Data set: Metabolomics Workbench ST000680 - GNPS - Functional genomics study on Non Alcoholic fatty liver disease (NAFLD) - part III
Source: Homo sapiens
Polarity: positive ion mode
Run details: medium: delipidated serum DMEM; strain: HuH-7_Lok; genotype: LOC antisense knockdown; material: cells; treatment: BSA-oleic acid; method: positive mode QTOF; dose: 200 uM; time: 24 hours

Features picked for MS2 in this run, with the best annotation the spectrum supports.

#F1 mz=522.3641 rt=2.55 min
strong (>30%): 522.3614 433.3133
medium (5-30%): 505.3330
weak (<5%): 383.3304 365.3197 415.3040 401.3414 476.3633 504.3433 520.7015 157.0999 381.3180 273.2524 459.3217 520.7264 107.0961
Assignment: Ion formula C30H52NO4S+; adduct and structure open. Likely class: Steroids and steroid derivatives.
Peak formulas, by exact mass: 365.3197 C27H41+ | 383.3304 C27H43O+ | 401.3414 C27H45O2+ | 415.3040 C27H43OS+ | 433.3133 C27H45O2S+ | 505.3330 C30H49O4S+ | 522.3614 C30H52NO4S+ (precursor)

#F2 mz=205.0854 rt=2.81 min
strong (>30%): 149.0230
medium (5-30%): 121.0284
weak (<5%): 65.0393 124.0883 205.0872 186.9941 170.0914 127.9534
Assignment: Ion formula C12H13O3+; adduct and structure open. Likely class: Benzene and substituted derivatives.
Peak formulas, by exact mass: 65.0393 C5H5+ | 121.0284 C7H5O2+ | 149.0230 C8H5O3+ | 205.0872 C12H13O3+ (precursor)

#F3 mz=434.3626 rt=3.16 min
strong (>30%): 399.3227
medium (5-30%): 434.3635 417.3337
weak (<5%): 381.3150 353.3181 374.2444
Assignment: Ion formula C27H48NO3+; adduct and structure open. Likely class: Steroids and steroid derivatives.
Peak formulas, by exact mass: 399.3227 C27H43O2+ | 417.3337 C27H45O3+ | 434.3635 C27H48NO3+ (precursor)

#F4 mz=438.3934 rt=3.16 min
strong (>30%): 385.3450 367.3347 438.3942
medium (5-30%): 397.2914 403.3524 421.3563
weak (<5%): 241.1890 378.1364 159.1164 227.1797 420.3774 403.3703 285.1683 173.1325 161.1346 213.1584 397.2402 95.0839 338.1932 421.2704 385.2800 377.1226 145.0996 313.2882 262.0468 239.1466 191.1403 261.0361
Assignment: Ion C27H52NO3+, likely [M+NH4]+ of C27H48O3; structure open. Likely class: Steroids and steroid derivatives.
Candidates for C27H48O3 [M+NH4]+, with the chance of each: Cholestane-3,5,6-triol, CC(C)CCCC(C)C1CCC2C3CC(O)C4(O)CC(O)CCC4(C)C3CCC12C (0.37) | 5beta-cholestane-3alpha,7alpha,12alpha-triol, CC(C)CCCC(C)C1CCC2C3C(O)CC4CC(O)CCC4(C)C3CC(O)C12C (0.21) | CC(C)CCCC(C)C1CCC2C1(C)CCC1C3(C)CCC(O)CC3C(O)CC21O (0.07) | CC(C)CCCC(C)C1CCC2C3C(O)CC4(O)CC(O)CCC4(C)C3CCC12C (0.05) | CC(C)CCCC(C)C1CCC2C3C(O)C(O)C4CC(O)CCC4(C)C3CCC12C (0.04) | something else (0.26)
Peak formulas, by exact mass: 367.3347 C27H43+ | 385.3450 C27H45O+ | 438.3942 C27H52NO3+ (precursor)

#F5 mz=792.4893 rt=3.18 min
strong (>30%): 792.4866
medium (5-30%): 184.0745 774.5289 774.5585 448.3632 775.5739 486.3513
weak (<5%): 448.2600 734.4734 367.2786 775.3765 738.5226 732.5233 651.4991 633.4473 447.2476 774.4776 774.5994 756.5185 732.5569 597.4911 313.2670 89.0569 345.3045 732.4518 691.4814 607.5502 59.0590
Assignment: Not annotated.

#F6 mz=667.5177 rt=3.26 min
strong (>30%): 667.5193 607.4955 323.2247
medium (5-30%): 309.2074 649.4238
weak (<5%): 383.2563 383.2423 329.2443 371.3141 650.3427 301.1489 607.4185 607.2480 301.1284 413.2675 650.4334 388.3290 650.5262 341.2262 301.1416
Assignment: Unknown.

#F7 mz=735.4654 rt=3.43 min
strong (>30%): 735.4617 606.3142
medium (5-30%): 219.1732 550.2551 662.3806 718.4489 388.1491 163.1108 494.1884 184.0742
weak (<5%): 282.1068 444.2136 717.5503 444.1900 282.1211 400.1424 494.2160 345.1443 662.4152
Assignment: Formula C44H56F2N8 ([M+H]+), rings plus double bonds: 20. No structure assigned.
Peak formulas, by exact mass: 219.1732 C8H20FN6+ | 282.1068 C18H14F2N+ | 388.1491 C28H19FN+ | 444.1900 C27H22N7+ | 444.2136 C32H27FN+ | 494.1884 C28H22F2N7+ | 494.2160 C30H26F2N5+ | 550.2551 C32H30F2N7+ | 606.3142 C36H38F2N7+ | 662.3806 C40H46F2N7+ | 735.4617 C44H57F2N8+ (precursor)

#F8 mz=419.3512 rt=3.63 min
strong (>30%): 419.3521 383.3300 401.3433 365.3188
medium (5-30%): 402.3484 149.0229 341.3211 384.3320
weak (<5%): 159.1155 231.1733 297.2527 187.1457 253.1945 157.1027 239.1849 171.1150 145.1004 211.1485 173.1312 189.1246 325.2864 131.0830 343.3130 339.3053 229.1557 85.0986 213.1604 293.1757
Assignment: Ion formula C27H47O3+; adduct and structure open. Likely class: Steroids and steroid derivatives.
Peak formulas, by exact mass: 231.1733 C16H23O+ | 341.3211 C25H41+ | 365.3188 C27H41+ | 383.3300 C27H43O+ | 401.3433 C27H45O2+ | 419.3521 C27H47O3+ (precursor)

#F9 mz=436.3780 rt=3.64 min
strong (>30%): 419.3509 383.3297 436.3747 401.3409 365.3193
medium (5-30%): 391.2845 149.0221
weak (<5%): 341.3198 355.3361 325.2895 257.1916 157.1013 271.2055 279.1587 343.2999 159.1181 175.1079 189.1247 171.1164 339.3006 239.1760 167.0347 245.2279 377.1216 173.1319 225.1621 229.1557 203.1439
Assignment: Neutral formula C27H46O3 ([M+NH4]+); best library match cholestan-6-oxo-3,5-diol (LMST01010126), SMILES CC(C)CCCC(C)C1CCC2C3CC(=O)C4(O)CC(O)CCC4(C)C3CCC12C.
Peak formulas, by exact mass: 157.1013 C12H13+ | 203.1439 C14H19O+ | 325.2895 C24H37+ | 355.3361 C26H43+ | 365.3193 C27H41+ | 383.3297 C27H43O+ | 401.3409 C27H45O2+ | 419.3509 C27H47O3+ | 436.3747 C27H50NO3+ (precursor)

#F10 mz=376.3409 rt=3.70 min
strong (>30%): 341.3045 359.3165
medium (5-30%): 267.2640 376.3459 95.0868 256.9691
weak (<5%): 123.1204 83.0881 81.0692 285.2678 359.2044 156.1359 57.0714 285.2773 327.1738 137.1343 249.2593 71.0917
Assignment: Ion formula C21H46NO4+; adduct and structure open. Another ion of the same compound would help confirm this.
Peak formulas, by exact mass: 341.3045 C21H41O3+ | 359.3165 C21H43O4+ | 376.3459 C21H46NO4+ (precursor)

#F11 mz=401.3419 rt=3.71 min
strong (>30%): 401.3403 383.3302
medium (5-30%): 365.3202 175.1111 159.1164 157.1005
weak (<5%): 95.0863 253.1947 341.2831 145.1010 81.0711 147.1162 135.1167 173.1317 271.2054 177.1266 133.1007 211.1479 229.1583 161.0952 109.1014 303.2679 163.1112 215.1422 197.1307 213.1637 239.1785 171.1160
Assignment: Ion formula C27H45O2+; adduct and structure open.
Peak formulas, by exact mass: 95.0863 C7H11+ | 109.1014 C8H13+ | 133.1007 C10H13+ | 135.1167 C10H15+ | 145.1010 C11H13+ | 147.1162 C11H15+ | 157.1005 C12H13+ | 159.1164 C12H15+ | 161.0952 C11H13O+ | 163.1112 C11H15O+ | 171.1160 C13H15+ | 173.1317 C13H17+ | 175.1111 C12H15O+ | 177.1266 C12H17O+ | 211.1479 C16H19+ | 213.1637 C16H21+ | 215.1422 C15H19O+ | 229.1583 C16H21O+ | 271.2054 C19H27O+ | 303.2679 C21H35O+ | 341.2831 C24H37O+ | 365.3202 C27H41+ | 383.3302 C27H43O+ | 401.3403 C27H45O2+ (precursor)

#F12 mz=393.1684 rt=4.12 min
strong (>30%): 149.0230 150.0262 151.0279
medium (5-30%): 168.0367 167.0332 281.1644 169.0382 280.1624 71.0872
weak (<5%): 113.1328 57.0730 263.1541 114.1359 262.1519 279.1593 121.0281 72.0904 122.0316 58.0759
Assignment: Not annotated.

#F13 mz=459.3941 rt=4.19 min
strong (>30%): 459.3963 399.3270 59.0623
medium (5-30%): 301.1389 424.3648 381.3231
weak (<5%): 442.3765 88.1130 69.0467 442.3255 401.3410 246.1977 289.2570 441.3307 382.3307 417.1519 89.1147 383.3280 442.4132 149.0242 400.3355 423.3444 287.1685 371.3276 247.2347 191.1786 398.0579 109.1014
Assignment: Ion formula C29H51N2O2+; adduct and structure open. Another ion of the same compound would help confirm this.
Peak formulas, by exact mass: 399.3270 C27H43O2+ | 459.3963 C29H51N2O2+ (precursor)

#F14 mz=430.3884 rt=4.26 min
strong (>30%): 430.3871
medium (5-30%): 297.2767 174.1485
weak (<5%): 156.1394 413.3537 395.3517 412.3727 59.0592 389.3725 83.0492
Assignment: Ion C25H52NO4+, likely [M+H]+ of C25H51NO4; structure open. Likely class: Fatty Acyls.
Candidates for C25H51NO4 [M+H]+, with the chance of each: CCCCCCCCCCCCCCCC(=O)OC(C)CN(CC(C)O)CC(C)O (in silico) (0.17) | something else (0.83)
Peak formulas, by exact mass: 174.1485 C9H20NO2+ | 297.2767 C19H37O2+ | 395.3517 C25H47O3+ | 430.3871 C25H52NO4+ (precursor)

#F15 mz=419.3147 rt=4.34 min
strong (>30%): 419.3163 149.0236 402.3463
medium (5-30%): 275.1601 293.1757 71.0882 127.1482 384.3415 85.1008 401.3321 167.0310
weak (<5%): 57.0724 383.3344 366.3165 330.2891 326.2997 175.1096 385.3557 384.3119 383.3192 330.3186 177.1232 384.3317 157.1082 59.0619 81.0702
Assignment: Ion C26H43O4+, likely [M+H]+ of C26H42O4; structure open. Likely class: Benzene and substituted derivatives.
Candidates for C26H42O4 [M+H]+, with the chance of each: Diisononyl phthalate, CC(C)CCCCCCOC(=O)c1ccccc1C(=O)OCCCCCCC(C)C (0.30) | Bis(3,5,5-trimethylhexyl) phthalate, CC(CCOC(=O)c1ccccc1C(=O)OCCC(C)CC(C)(C)C)CC(C)(C)C (0.11) | something else (0.59)
Peak formulas, by exact mass: 85.1008 C6H13+ | 127.1482 C9H19+ | 149.0236 C8H5O3+ | 293.1757 C17H25O4+ | 419.3163 C26H43O4+ (precursor)

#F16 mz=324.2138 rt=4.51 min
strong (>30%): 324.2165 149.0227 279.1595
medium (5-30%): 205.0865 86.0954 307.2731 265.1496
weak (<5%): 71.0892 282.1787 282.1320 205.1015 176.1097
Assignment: Ion formula C18H30NO4+; adduct and structure open. Likely class: Benzene and substituted derivatives.
Candidates for C18H26O4 [M+NH4]+, with the chance of each: Dipentyl phthalate, CCCCCOC(=O)c1ccccc1C(=O)OCCCCC (0.09) | 1-O-butyl 4-O-hexyl benzene-1,4-dicarboxylate, CCCCCCOC(=O)c1ccc(C(=O)OCCCC)cc1 (0.05) | something else (0.86)
Peak formulas, by exact mass: 86.0954 C5H12N+ | 149.0227 C8H5O3+ | 279.1595 C16H23O4+ | 324.2165 C18H30NO4+ (precursor)

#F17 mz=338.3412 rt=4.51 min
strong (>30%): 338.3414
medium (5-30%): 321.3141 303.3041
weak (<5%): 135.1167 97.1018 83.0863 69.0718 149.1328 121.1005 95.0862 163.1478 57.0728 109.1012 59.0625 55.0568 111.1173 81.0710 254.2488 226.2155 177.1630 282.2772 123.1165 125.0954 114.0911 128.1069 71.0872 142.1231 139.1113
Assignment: Ion formula C22H44NO+; adduct and structure open. Likely class: Fatty Acyls.
Peak formulas, by exact mass: 83.0863 C6H11+ | 95.0862 C7H11+ | 97.1018 C7H13+ | 109.1012 C8H13+ | 111.1173 C8H15+ | 114.0911 C6H12NO+ | 121.1005 C9H13+ | 123.1165 C9H15+ | 125.0954 C8H13O+ | 128.1069 C7H14NO+ | 135.1167 C10H15+ | 139.1113 C9H15O+ | 142.1231 C8H16NO+ | 149.1328 C11H17+ | 163.1478 C12H19+ | 177.1630 C13H21+ | 226.2155 C14H28NO+ | 254.2488 C16H32NO+ | 282.2772 C18H36NO+ | 303.3041 C22H39+ | 321.3141 C22H41O+ | 338.3414 C22H44NO+ (precursor)

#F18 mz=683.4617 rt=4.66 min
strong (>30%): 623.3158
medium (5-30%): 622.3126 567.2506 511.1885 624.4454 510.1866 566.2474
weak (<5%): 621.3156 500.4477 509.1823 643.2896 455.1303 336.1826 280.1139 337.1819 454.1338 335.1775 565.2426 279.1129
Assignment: No confident match or formula.

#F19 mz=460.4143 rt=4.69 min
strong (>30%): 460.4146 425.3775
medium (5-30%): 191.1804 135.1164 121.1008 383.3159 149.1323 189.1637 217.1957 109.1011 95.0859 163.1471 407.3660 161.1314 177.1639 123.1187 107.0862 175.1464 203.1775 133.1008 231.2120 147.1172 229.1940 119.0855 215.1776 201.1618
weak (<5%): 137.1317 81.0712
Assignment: Ion C30H54NO2+, likely [M+NH4]+ of C30H50O2; structure open. Likely class: Prenol lipids.
Candidates for C30H50O2 [M+NH4]+, with the chance of each: diepoxysqualene, CC(=CCCC=C(C)CCC=C(C)CCC1OC1(C)C)CCC=C(C)CCC1OC1(C)C (0.11) | CC(=CCCC=C(C)CCC1OC1(C)C)CCC=C(C)CCC=C(C)CCC1OC1(C)C (0.04) | Lup-20(29)-ene-2alpha,3beta-diol, C=C(C)C1CCC2(C)CCC3(C)C(CCC4C5(C)CC(O)C(O)C(C)(C)C5CCC43C)C12 (0.03) | something else (0.82)
Peak formulas, by exact mass: 95.0859 C7H11+ | 107.0862 C8H11+ | 109.1011 C8H13+ | 119.0855 C9H11+ | 121.1008 C9H13+ | 133.1008 C10H13+ | 135.1164 C10H15+ | 137.1317 C10H17+ | 147.1172 C11H15+ | 149.1323 C11H17+ | 161.1314 C12H17+ | 163.1471 C12H19+ | 177.1639 C13H21+ | 189.1637 C14H21+ | 217.1957 C16H25+ | 229.1940 C17H25+ | 407.3660 C30H47+ | 425.3775 C30H49O+ | 460.4146 C30H54NO2+ (precursor)

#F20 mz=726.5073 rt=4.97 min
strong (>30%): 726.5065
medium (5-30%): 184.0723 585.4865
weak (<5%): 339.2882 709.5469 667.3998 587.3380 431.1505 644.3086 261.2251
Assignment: Ion formula C40H73NO8P+; adduct and structure open.
Peak formulas, by exact mass: 184.0723 C5H15NO4P+ | 339.2882 C21H39O3+ | 585.4865 C38H65O4+ | 726.5065 C40H73NO8P+ (precursor)

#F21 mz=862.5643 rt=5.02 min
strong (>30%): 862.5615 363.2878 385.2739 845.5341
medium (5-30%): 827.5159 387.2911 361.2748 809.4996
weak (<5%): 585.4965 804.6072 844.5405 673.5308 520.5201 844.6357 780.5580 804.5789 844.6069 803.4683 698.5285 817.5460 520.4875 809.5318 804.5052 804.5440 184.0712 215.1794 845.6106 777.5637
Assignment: Ion C48H81NO10P+, likely [M+NH4]+ of C48H77O10P; structure open. Likely class: Glycerophospholipids.
Peak formulas, by exact mass: 361.2748 C23H37O3+ | 363.2878 C23H39O3+ | 385.2739 C25H37O3+ | 827.5159 C48H76O9P+ | 845.5341 C48H78O10P+ | 862.5615 C48H81NO10P+ (precursor)

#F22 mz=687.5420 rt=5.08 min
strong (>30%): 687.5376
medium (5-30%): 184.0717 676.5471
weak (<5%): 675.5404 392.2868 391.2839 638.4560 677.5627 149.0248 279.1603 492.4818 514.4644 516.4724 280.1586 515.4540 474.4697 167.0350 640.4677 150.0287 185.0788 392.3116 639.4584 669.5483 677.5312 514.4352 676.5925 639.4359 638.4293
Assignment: [M+H]+ of SM 33:2;O2, C38H75N2O6P (rule-based lipid annotation).
